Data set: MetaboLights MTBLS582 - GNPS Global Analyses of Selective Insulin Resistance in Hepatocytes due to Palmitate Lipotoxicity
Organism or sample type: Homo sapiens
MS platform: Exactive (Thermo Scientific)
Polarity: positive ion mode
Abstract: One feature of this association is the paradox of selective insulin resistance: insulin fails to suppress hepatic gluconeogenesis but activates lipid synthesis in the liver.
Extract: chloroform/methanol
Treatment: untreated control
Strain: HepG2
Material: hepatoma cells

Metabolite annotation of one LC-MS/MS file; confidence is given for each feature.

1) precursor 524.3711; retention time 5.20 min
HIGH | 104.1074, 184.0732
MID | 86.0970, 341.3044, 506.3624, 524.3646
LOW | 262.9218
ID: [M+H]+ of LPC 18:0, C26H54NO7P (rule-based lipid annotation). The spectrum gives chain length, not branching or attachment site.
Assigned peaks: 86.0970: C5H12N+; 104.1074: C5H14NO+; 184.0732: C5H15NO4P+; 506.3624: C26H53NO6P+ (H2O lost)

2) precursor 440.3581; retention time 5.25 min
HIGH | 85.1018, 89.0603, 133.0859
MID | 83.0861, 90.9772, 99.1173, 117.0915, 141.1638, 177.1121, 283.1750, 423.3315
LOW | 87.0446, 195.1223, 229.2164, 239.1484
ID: Ion C22H50NO7+, likely [M+NH4]+ of C22H46O7; structure open.
Ranked candidates for C22H46O7 [M+NH4]+: 45% CCCCCCCCCCOCCOCCOCCOCCOCCOCCO; 6% CC(C)CCCCCCCOCCOCCOCCOCCOCCOCCO; 49% other
Assigned peaks: 83.0861: C6H11+; 85.1018: C6H13+; 89.0603: C4H9O2+; 99.1173: C7H15+; 117.0915: C6H13O2+; 133.0859: C6H13O3+; 141.1638: C10H21+; 177.1121: C8H17O4+

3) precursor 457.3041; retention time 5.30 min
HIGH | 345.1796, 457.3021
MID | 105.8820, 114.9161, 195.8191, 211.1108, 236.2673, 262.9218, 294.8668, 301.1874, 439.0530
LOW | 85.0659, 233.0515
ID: No annotation.

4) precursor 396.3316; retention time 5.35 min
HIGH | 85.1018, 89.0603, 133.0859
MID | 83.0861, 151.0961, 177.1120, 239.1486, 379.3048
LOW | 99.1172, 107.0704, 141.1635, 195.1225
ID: Ion C20H46NO6+, likely [M+NH4]+ of C20H42O6; structure open. Class: Organooxygen compounds.
Ranked candidates for C20H42O6 [M+NH4]+: 52% 2-[2-[2-[2-(2-decoxyethoxy)ethoxy]ethoxy]ethoxy]ethanol, CCCCCCCCCCOCCOCCOCCOCCOCCO; 6% CCCCC(C)CCCCOCCOCCOCCOCCOCCO; 5% CCCCCCC(C)CCOCCOCCOCCOCCOCCO; 4% CC(C)CCCCCCCOCCOCCOCCOCCOCCO; 4% CCCCCC(C)CCCOCCOCCOCCOCCOCCO; 29% other
Assigned peaks: 83.0861: C6H11+; 85.1018: C6H13+; 89.0603: C4H9O2+; 99.1172: C7H15+; 133.0859: C6H13O3+; 141.1635: C10H21+; 151.0961: C6H15O4+; 177.1120: C8H17O4+; 195.1225: C8H19O5+

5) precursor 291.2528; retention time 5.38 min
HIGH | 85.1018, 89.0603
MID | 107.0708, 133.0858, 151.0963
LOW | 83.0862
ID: Ion C16H35O4+, likely [M+H]+ of C16H34O4; structure open.
Ranked candidates for C16H34O4 [M+H]+: 30% 2-[2-(2-decoxyethoxy)ethoxy]ethanol, CCCCCCCCCCOCCOCCOCCO; 16% 2-[2-[2-(8-methylnonoxy)ethoxy]ethoxy]ethanol, CC(C)CCCCCCCOCCOCCOCCO; 6% 2-[2-[2-(7-methylnonoxy)ethoxy]ethoxy]ethanol, CCC(C)CCCCCCOCCOCCOCCO; 6% 2-[2-[2-(3-methylnonoxy)ethoxy]ethoxy]ethanol, CCCCCCC(C)CCOCCOCCOCCO; 42% other
Assigned peaks: 83.0862: C6H11+; 85.1018: C6H13+; 107.0708: C4H11O3+; 151.0963: C6H15O4+

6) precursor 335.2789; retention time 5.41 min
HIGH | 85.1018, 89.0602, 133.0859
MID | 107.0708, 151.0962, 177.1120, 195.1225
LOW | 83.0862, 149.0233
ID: Ion C18H39O5+, likely [M+H]+ of C18H38O5; structure open. Class: Organooxygen compounds.
Ranked candidates for C18H38O5 [M+H]+: 30% 2-[2-[2-(2-decoxyethoxy)ethoxy]ethoxy]ethanol, CCCCCCCCCCOCCOCCOCCOCCO; 7% 2-[2-[2-[2-(3-methylnonoxy)ethoxy]ethoxy]ethoxy]ethanol, CCCCCCC(C)CCOCCOCCOCCOCCO; 6% 2-[2-[2-[2-(8-methylnonoxy)ethoxy]ethoxy]ethoxy]ethanol, CC(C)CCCCCCCOCCOCCOCCOCCO; 3% 2-[2-[2-[2-(7-methylnonoxy)ethoxy]ethoxy]ethoxy]ethanol, CCC(C)CCCCCCOCCOCCOCCOCCO; 54% other
Assigned peaks: 83.0862: C6H11+; 85.1018: C6H13+; 107.0708: C4H11O3+; 151.0962: C6H15O4+; 195.1225: C8H19O5+

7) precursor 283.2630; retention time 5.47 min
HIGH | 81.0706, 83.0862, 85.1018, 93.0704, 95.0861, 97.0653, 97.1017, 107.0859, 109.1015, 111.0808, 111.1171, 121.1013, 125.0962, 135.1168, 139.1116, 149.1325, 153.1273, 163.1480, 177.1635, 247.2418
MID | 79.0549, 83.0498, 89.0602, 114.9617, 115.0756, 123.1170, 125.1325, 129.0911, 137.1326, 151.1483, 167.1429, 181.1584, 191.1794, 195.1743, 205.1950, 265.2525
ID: The ion is C18H35O2+.
Assigned peaks: 79.0549: C6H7+; 81.0706: C6H9+; 83.0498: C5H7O+; 83.0862: C6H11+; 85.1018: C6H13+; 93.0704: C7H9+; 95.0861: C7H11+; 97.0653: C6H9O+; 97.1017: C7H13+; 107.0859: C8H11+; 109.1015: C8H13+; 111.0808: C7H11O+; 111.1171: C8H15+; 115.0756: C6H11O2+; 121.1013: C9H13+; 123.1170: C9H15+; 125.0962: C8H13O+; 125.1325: C9H17+; 129.0911: C7H13O2+; 135.1168: C10H15+; 137.1326: C10H17+; 139.1116: C9H15O+; 149.1325: C11H17+; 151.1483: C11H19+; 153.1273: C10H17O+; 167.1429: C11H19O+; 195.1743: C13H23O+ (C5H12O lost); 205.1950: C15H25+ (C3H10O2 lost)

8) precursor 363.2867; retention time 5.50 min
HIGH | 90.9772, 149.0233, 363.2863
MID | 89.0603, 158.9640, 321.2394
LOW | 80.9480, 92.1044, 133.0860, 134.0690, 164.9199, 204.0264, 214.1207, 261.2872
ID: Unknown.

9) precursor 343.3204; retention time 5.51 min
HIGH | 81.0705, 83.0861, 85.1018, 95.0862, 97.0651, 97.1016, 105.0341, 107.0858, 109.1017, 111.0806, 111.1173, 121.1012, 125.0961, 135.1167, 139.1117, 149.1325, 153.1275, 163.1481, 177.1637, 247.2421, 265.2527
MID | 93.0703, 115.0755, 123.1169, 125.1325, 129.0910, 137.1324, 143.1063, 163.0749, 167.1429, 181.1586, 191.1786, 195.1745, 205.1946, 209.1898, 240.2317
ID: Ion C21H43O3+, likely [M+H]+ of C21H42O3; structure open.
Assigned peaks: 81.0705: C6H9+; 83.0861: C6H11+; 85.1018: C6H13+; 93.0703: C7H9+; 95.0862: C7H11+; 97.0651: C6H9O+; 97.1016: C7H13+; 107.0858: C8H11+; 109.1017: C8H13+; 111.0806: C7H11O+; 111.1173: C8H15+; 115.0755: C6H11O2+; 121.1012: C9H13+; 123.1169: C9H15+; 125.0961: C8H13O+; 125.1325: C9H17+; 129.0910: C7H13O2+; 135.1167: C10H15+; 137.1324: C10H17+; 139.1117: C9H15O+; 143.1063: C8H15O2+; 149.1325: C11H17+; 153.1275: C10H17O+; 163.1481: C12H19+; 167.1429: C11H19O+; 177.1637: C13H21+; 181.1586: C12H21O+; 247.2421: C18H31+ (C3H12O3 lost); 265.2527: C18H33O+ (C3H10O2 lost)

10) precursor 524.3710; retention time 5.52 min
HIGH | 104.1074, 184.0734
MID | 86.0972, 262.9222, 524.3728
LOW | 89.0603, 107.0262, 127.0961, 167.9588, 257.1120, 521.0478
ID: [M+H]+ of LPC 18:0, C26H54NO7P (rule-based lipid annotation).
Assigned peaks: 86.0972: C5H12N+; 104.1074: C5H14NO+; 184.0734: C5H15NO4P+; 524.3728: precursor

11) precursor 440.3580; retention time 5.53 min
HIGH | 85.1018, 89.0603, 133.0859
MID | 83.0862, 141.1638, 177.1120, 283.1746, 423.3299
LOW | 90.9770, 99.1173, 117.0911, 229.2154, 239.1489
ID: Ion C22H50NO7+, likely [M+NH4]+ of C22H46O7; structure open.
Ranked candidates for C22H46O7 [M+NH4]+: 45% CCCCCCCCCCOCCOCCOCCOCCOCCOCCO; 6% CC(C)CCCCCCCOCCOCCOCCOCCOCCOCCO; 49% other
Assigned peaks: 83.0862: C6H11+; 85.1018: C6H13+; 89.0603: C4H9O2+; 99.1173: C7H15+; 133.0859: C6H13O3+; 141.1638: C10H21+; 177.1120: C8H17O4+

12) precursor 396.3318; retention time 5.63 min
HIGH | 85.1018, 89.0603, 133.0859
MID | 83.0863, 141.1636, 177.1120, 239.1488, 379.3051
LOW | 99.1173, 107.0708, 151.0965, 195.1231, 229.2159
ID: Ion C20H46NO6+, likely [M+NH4]+ of C20H42O6; structure open.
Ranked candidates for C20H42O6 [M+NH4]+: 52% 2-[2-[2-[2-(2-decoxyethoxy)ethoxy]ethoxy]ethoxy]ethanol, CCCCCCCCCCOCCOCCOCCOCCOCCO; 6% CCCCC(C)CCCCOCCOCCOCCOCCOCCO; 5% CCCCCCC(C)CCOCCOCCOCCOCCOCCO; 4% CC(C)CCCCCCCOCCOCCOCCOCCOCCO; 4% CCCCCC(C)CCCOCCOCCOCCOCCOCCO; 29% other
Assigned peaks: 83.0863: C6H11+; 85.1018: C6H13+; 89.0603: C4H9O2+; 99.1173: C7H15+; 133.0859: C6H13O3+; 141.1636: C10H21+; 151.0965: C6H15O4+; 177.1120: C8H17O4+
